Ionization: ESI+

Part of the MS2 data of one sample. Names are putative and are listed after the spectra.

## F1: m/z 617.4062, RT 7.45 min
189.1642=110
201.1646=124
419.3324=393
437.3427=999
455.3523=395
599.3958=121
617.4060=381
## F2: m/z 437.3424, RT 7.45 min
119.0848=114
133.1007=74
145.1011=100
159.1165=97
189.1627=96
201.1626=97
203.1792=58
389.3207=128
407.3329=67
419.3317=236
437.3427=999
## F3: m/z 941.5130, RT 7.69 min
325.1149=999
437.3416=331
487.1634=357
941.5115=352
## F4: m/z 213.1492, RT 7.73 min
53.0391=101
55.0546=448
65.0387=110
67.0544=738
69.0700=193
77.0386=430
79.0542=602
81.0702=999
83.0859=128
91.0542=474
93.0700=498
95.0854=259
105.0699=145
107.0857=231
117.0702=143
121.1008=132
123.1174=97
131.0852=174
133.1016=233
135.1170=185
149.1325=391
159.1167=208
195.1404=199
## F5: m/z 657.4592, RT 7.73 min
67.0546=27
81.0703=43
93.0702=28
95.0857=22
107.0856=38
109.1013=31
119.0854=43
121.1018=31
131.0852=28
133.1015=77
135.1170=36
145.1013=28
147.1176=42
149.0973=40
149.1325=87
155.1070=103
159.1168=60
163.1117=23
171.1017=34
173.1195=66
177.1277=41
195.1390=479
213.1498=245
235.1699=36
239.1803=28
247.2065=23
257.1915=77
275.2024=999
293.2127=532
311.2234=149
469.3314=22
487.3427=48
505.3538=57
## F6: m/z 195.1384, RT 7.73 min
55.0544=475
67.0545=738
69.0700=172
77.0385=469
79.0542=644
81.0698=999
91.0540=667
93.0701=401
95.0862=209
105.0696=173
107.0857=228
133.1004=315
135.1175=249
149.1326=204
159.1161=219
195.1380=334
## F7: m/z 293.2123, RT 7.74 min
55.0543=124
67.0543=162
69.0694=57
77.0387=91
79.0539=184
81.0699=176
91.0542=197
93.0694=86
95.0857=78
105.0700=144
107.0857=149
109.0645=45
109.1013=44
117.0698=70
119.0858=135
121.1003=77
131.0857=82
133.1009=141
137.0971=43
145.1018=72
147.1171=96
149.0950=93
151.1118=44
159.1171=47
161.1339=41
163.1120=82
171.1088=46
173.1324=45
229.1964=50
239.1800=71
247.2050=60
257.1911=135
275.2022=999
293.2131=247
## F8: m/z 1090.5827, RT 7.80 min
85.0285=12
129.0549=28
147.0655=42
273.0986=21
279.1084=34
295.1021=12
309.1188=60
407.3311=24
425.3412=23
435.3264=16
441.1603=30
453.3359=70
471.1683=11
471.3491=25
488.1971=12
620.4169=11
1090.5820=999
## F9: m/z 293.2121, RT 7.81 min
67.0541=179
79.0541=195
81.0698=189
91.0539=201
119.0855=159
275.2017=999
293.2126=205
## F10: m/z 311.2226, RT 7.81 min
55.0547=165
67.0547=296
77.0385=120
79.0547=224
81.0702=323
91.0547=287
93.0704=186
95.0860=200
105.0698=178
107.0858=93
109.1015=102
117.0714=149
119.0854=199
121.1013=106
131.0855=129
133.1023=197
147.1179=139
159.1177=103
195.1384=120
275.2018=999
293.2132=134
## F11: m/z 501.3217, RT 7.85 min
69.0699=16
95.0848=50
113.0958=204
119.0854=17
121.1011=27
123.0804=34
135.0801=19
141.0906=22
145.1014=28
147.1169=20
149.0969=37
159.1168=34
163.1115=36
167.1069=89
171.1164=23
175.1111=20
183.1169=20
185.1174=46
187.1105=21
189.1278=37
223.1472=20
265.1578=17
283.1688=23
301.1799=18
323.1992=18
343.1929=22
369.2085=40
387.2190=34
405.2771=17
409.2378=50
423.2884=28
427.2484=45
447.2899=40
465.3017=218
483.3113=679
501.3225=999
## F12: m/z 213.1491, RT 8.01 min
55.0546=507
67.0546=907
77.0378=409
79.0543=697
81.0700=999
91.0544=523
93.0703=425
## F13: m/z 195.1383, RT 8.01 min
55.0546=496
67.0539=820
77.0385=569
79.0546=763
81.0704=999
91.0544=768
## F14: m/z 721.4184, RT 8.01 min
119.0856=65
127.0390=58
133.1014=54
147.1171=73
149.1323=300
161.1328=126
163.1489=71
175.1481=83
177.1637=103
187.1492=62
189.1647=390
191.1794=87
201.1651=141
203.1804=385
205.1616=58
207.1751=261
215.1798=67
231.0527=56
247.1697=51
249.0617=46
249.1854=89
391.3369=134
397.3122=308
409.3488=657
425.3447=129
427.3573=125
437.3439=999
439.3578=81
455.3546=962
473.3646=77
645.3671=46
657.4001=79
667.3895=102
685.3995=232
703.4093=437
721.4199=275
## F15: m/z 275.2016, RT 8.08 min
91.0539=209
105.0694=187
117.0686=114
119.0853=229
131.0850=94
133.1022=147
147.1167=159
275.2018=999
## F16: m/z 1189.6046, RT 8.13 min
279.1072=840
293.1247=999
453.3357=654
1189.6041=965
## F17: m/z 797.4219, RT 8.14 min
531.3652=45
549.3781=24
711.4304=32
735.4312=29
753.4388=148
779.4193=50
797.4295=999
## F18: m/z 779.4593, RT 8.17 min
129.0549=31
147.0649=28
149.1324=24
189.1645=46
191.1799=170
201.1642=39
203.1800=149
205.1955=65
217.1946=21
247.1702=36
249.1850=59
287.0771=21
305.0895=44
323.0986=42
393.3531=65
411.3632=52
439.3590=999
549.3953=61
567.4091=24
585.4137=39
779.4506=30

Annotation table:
F1 (617.4062): Composition C36H57O8+; not identified further. (p = 0.99).
Peak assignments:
  189.1642 C14H21+
  201.1646 C15H21+
  419.3324 C30H43O+
  437.3427 C30H45O2+
  455.3523 C30H47O3+
  599.3958 C36H55O7+ (loss of H2O)
  617.4060 C36H57O8+ (precursor)
F2 (437.3424): Composition C30H45O2+; not identified further. (p = 1.00) Possibly an in-source product of F1.
Peak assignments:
  119.0848 C9H11+
  133.1007 C10H13+
  145.1011 C11H13+
  159.1165 C12H15+
  203.1792 C15H23+
  389.3207 C29H41+ (loss of CH4O2)
  407.3329 C29H43O+ (loss of CH2O)
  419.3317 C30H43O+ (loss of H2O)
  437.3427 C30H45O2+ (precursor)
F3 (941.5130): Composition C48H77O18+; not identified further. (p = 0.96).
Peak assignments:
  325.1149 C12H21O10+
  437.3416 C30H45O2+
  487.1634 C25H27O10+
  941.5115 C48H77O18+ (precursor)
F4 (213.1492): Composition C12H21O3+; not identified further. (p = 1.00) May be an in-source fragment of F5.
Peak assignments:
  53.0391 C4H5+
  55.0546 C4H7+
  65.0387 C5H5+
  67.0544 C5H7+
  69.0700 C5H9+
  77.0386 C6H5+
  79.0542 C6H7+
  81.0702 C6H9+
  83.0859 C6H11+
  91.0542 C7H7+
  93.0700 C7H9+
  95.0854 C7H11+
  105.0699 C8H9+
  107.0857 C8H11+
  117.0702 C9H9+ (loss of C3H12O3)
  121.1008 C9H13+ (loss of C3H8O3)
  123.1174 C9H15+ (loss of C3H6O3)
  131.0852 C10H11+ (loss of C2H10O3)
  133.1016 C10H13+ (loss of C2H8O3)
  135.1170 C10H15+ (loss of C2H6O3)
  149.1325 C11H17+ (loss of CH2O2 + H2O)
  159.1167 C12H15+ (loss of 3 H2O)
F5 (657.4592): Composition C36H65O10+; not identified further.
Peak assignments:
  81.0703 C6H9+
  119.0854 C9H11+
  133.1015 C10H13+
  147.1176 C11H15+
  149.1325 C11H17+
  155.1070 C9H15O2+
  159.1168 C12H15+
  177.1277 C12H17O+
  195.1390 C12H19O2+
  213.1498 C12H21O3+
  257.1915 C18H25O+
  275.2024 C18H27O2+
  293.2127 C18H29O3+
  311.2234 C18H31O4+
F6 (195.1384): Composition C12H19O2+; not identified further. Co-elutes with F4, which gives this ion as a fragment: possibly formed in the source.
Peak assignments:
  55.0544 C4H7+
  67.0545 C5H7+
  69.0700 C5H9+
  77.0385 C6H5+
  79.0542 C6H7+
  81.0698 C6H9+
  91.0540 C7H7+
  93.0701 C7H9+
  95.0862 C7H11+
  105.0696 C8H9+ (loss of C4H10O2)
  107.0857 C8H11+ (loss of C4H8O2)
  135.1175 C10H15+ (loss of C2H4O2)
  149.1326 C11H17+ (loss of CH2O2)
  159.1161 C12H15+ (loss of 2 H2O)
  195.1380 C12H19O2+ (precursor)
F7 (293.2123): Composition C18H29O3+; not identified further. Likely class: Fatty Acyls. Possibly formed in the source. (p = 1.00) Co-elutes with F5, which gives this ion as a fragment: possibly formed in the source.
Peak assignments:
  55.0543 C4H7+
  67.0543 C5H7+
  69.0694 C5H9+
  77.0387 C6H5+
  79.0539 C6H7+
  81.0699 C6H9+
  91.0542 C7H7+
  93.0694 C7H9+
  95.0857 C7H11+
  105.0700 C8H9+
  107.0857 C8H11+
  109.0645 C7H9O+
  109.1013 C8H13+
  117.0698 C9H9+
  119.0858 C9H11+
  131.0857 C10H11+
  133.1009 C10H13+
  137.0971 C9H13O+
  145.1018 C11H13+
  147.1171 C11H15+
  151.1118 C10H15O+
  159.1171 C12H15+
  163.1120 C11H15O+
  173.1324 C13H17+
  229.1964 C17H25+ (loss of CH2O2 + H2O)
  239.1800 C18H23+ (loss of 3 H2O)
  247.2050 C17H27O+ (loss of CH2O2)
  257.1911 C18H25O+ (loss of 2 H2O)
  275.2022 C18H27O2+ (loss of H2O)
  293.2131 C18H29O3+ (precursor)
F8 (1090.5827): C53H88NO22+; most likely C53H84O22 as [M+NH4]+. No structure assigned. (p = 0.95).
Peak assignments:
  85.0285 C4H5O2+
  129.0549 C6H9O3+
  147.0655 C6H11O4+
  273.0986 C12H17O7+
  279.1084 C11H19O8+
  295.1021 C11H19O9+
  309.1188 C12H21O9+
  407.3311 C29H43O+
  425.3412 C29H45O2+
  435.3264 C30H43O2+
  441.1603 C17H29O13+
  453.3359 C30H45O3+
  471.3491 C30H47O4+
  488.1971 C18H34NO14+
  620.4169 C35H58NO8+
  1090.5820 C53H88NO22+ (precursor)
Structure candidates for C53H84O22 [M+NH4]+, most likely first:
  0.07 CC1OC(OC2C(CO)OC(OCC3OC(OC(=O)C45CCC(C)(C)CC4C4=CCC6C7(C)CCC(OC8OCC(O)C(O)C8O)C(C)(C=O)C7CCC6(C)C4(C)CC5)C(O)C(O)C3O)C(O)C2O)C(O)C(O)C1O
  0.05 CC1OC(OC2C(CO)OC(OCC3OC(OC(=O)C45CCC(C)(C=O)CC4C4=CCC6C7(C)CCC(OC8OCC(O)C(O)C8O)C(C)(C)C7CCC6(C)C4(C)CC5)C(O)C(O)C3O)C(O)C2O)C(O)C(O)C1O
  0.88 something else
F9 (293.2121): Composition C18H29O3+; not identified further.
Peak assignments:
  67.0541 C5H7+
  79.0541 C6H7+
  81.0698 C6H9+
  91.0539 C7H7+
  119.0855 C9H11+
  275.2017 C18H27O2+ (loss of H2O)
  293.2126 C18H29O3+ (precursor)
F10 (311.2226): Composition C18H31O4+; not identified further.
Peak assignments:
  55.0547 C4H7+
  67.0547 C5H7+
  77.0385 C6H5+
  79.0547 C6H7+
  81.0702 C6H9+
  91.0547 C7H7+
  93.0704 C7H9+
  95.0860 C7H11+
  105.0698 C8H9+
  107.0858 C8H11+
  109.1015 C8H13+
  119.0854 C9H11+
  121.1013 C9H13+
  131.0855 C10H11+
  133.1023 C10H13+
  147.1179 C11H15+
  159.1177 C12H15+
  195.1384 C12H19O2+
  275.2018 C18H27O2+ (loss of 2 H2O)
  293.2132 C18H29O3+ (loss of H2O)
F11 (501.3217): Composition C30H45O6+; not identified further.
Peak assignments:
  95.0848 C7H11+
  113.0958 C7H13O+
  123.0804 C8H11O+
  145.1014 C11H13+
  149.0969 C10H13O+
  159.1168 C12H15+
  163.1115 C11H15O+
  167.1069 C10H15O2+
  185.1174 C10H17O3+
  189.1278 C13H17O+
  369.2085 C23H29O4+
  387.2190 C23H31O5+
  423.2884 C28H39O3+ (loss of C2H6O3)
  427.2484 C26H35O5+ (loss of C4H10O)
  447.2899 C30H39O3+ (loss of 3 H2O)
  465.3017 C30H41O4+ (loss of 2 H2O)
  483.3113 C30H43O5+ (loss of H2O)
  501.3225 C30H45O6+ (precursor)
F12 (213.1491): Composition C12H21O3+; not identified further. (p = 1.00).
Peak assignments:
  55.0546 C4H7+
  67.0546 C5H7+
  77.0378 C6H5+
  79.0543 C6H7+
  81.0700 C6H9+
  91.0544 C7H7+
  93.0703 C7H9+
F13 (195.1383): Composition C12H19O2+; not identified further.
Peak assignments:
  55.0546 C4H7+
  67.0539 C5H7+
  77.0385 C6H5+
  79.0546 C6H7+
  81.0704 C6H9+
  91.0544 C7H7+
F14 (721.4184): C39H61O12+; most likely C39H60O12 as [M+H]+. No structure assigned.
Peak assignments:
  119.0856 C9H11+
  127.0390 C6H7O3+
  133.1014 C10H13+
  147.1171 C11H15+
  149.1323 C11H17+
  161.1328 C12H17+
  163.1489 C12H19+
  175.1481 C13H19+
  177.1637 C13H21+
  187.1492 C14H19+
  189.1647 C14H21+
  191.1794 C14H23+
  201.1651 C15H21+
  203.1804 C15H23+
  207.1751 C14H23O+
  215.1798 C16H23+
  247.1697 C16H23O2+
  249.0617 C9H13O8+
  249.1854 C16H25O2+
  391.3369 C29H43+
  397.3122 C27H41O2+
  409.3488 C29H45O+
  427.3573 C29H47O2+
  437.3439 C30H45O2+
  439.3578 C30H47O2+
  455.3546 C30H47O3+
  473.3646 C30H49O4+
  645.3671 C36H53O10+ (loss of C3H8O2)
  657.4001 C38H57O9+ (loss of CH2O2 + H2O)
  685.3995 C39H57O10+ (loss of 2 H2O)
  703.4093 C39H59O11+ (loss of H2O)
  721.4199 C39H61O12+ (precursor)
F15 (275.2016): Composition C18H27O2+; not identified further.
Peak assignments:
  91.0539 C7H7+
  105.0694 C8H9+
  119.0853 C9H11+
  131.0850 C10H11+
  133.1022 C10H13+
  147.1167 C11H15+
  275.2018 C18H27O2+ (precursor)
F16 (1189.6046): Composition C58H93O25+; not identified further. (p = 0.93).
Peak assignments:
  279.1072 C11H19O8+
  293.1247 C12H21O8+
  453.3357 C30H45O3+
  1189.6041 C58H93O25+ (precursor)
Structure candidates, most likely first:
  0.30 Chrysanthellin B, CC1OC(OC2C(O)COC(OC3C(C)OC(OC4C(OC(=O)C56CCC(C)(C)CC5C5=CCC7C8(C)CCC(OC9OC(CO)C(O)C(O)C9O)C(C)(CO)C8CCC7(C)C5(C)CC6O)OCC(O)C4O)C(O)C3O)C2O)C(O)C(O)C1O as [M+H-H2O]+
  0.30 Yemuoside YM10, C=C1CCC2(C(=O)OC3OC(COC4OC(CO)C(OC5OC(C)C(O)C(O)C5O)C(O)C4O)C(O)C(O)C3O)CCC3(C)C(=CCC4C5(C)CCC(OC6OCC(O)C(O)C6OC6OC(C)C(O)C(O)C6O)C(C)(C)C5CCC43C)C2C1 as [M+H]+
  0.08 CC1OC(OC2C(O)COC(OC3C(C)OC(OC4C(OC(=O)C56CCC(C)(C)CC5C5=CCC7C8(C)CC(O)C(OC9OC(CO)C(O)C(O)C9O)C(C)(CO)C8CCC7(C)C5(C)CC6)OCC(O)C4O)C(O)C3O)C2O)C(O)C(O)C1O as [M+H-H2O]+
  0.32 something else
F17 (797.4219): Unassigned.
F18 (779.4593): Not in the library, but it fragments like Wedelin (CC1(C)CCC2(C(=O)OC3OC(CO)C(O)C(O)C3O)CCC3(C)C(=CCC4C5(C)CCC(OC6OC(C(=O)O)C(O)C(O)C6O)C(C)(C)C5CCC43C)C2C1) offset by -15.9949 = -O. That gives C42H66O13 ([M+H]+). The link is tentative.
Peak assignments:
  129.0549 C6H9O3+
  147.0649 C6H11O4+
  149.1324 C11H17+
  189.1645 C14H21+
  191.1799 C14H23+
  201.1642 C15H21+
  203.1800 C15H23+
  205.1955 C15H25+
  217.1946 C16H25+
  247.1702 C16H23O2+
  249.1850 C16H25O2+
  287.0771 C12H15O8+
  323.0986 C12H19O10+
  393.3531 C29H45+
  439.3590 C30H47O2+
  779.4506 C42H67O13+ (precursor)
